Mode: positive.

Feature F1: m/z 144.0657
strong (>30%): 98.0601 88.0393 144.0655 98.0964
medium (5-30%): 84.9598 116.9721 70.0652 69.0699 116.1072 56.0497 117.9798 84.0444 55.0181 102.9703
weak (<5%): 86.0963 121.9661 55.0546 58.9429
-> Ion formula C6H10NO3+; adduct and structure open. Estimated probability 0.99. It comes off at 1.2 min.
Assigned peaks: 144.0655 C6H10NO3+ (precursor); 98.0601 C5H8NO+; 88.0393 C3H6NO2+; 84.0444 C4H6NO+; 70.0652 C4H8N+; 69.0699 C5H9+; 56.0497 C3H6N+; 55.0181 C3H3O+

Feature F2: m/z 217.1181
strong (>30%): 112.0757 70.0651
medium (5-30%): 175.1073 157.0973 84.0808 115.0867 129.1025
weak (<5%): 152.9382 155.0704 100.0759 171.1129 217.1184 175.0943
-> [M+H]+ of 2,5-Bis(acetylamino)pentanoic acid (C9H16N2O4); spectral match. CC(=O)NCCCC(NC(C)=O)C(=O)O. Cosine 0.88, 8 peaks. It comes off at 1.1 min.
Assigned peaks: 217.1184 C9H17N2O4+ (precursor); 175.1073 C7H15N2O3+; 171.1129 C8H15N2O2+; 157.0973 C7H13N2O2+; 129.1025 C6H13N2O+; 115.0867 C5H11N2O+; 112.0757 C6H10NO+; 84.0808 C5H10N+; 70.0651 C4H8N+

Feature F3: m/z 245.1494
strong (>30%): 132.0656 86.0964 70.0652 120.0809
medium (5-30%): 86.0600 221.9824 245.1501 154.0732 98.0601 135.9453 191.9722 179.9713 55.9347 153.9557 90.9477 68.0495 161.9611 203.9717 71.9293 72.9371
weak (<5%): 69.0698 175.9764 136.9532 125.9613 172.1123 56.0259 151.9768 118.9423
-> Likely formula C11H20N2O4 ([M+H]+, ion C11H21N2O4+). Estimated probability 0.96. It comes off at 1.1 min.
Assigned peaks: 245.1501 C11H21N2O4+ (precursor); 154.0732 C7H10N2O2+•; 132.0656 C5H10NO3+; 120.0809 C8H10N+; 98.0601 C5H8NO+; 86.0964 C5H12N+; 86.0600 C4H8NO+; 70.0652 C4H8N+; 69.0698 C5H9+; 68.0495 C4H6N+
Structure candidates for C11H20N2O4 [M+H]+, most likely first: CC(C)CC(N)C(=O)N1CC(O)CC1C(=O)O (0.38); isoleucyl-hydroxyproline, CCC(C)C(N)C(=O)N1CC(O)CC1C(=O)O (0.20); other (0.42)

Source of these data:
Organism: Mus musculus
Acquired on: Q Exactive
Preparation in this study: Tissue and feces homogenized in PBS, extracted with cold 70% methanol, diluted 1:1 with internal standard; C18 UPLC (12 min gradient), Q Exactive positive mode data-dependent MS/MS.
Extract: 70% methanol
Material: blood serum
Project: BAAT knockout mouse metabolome
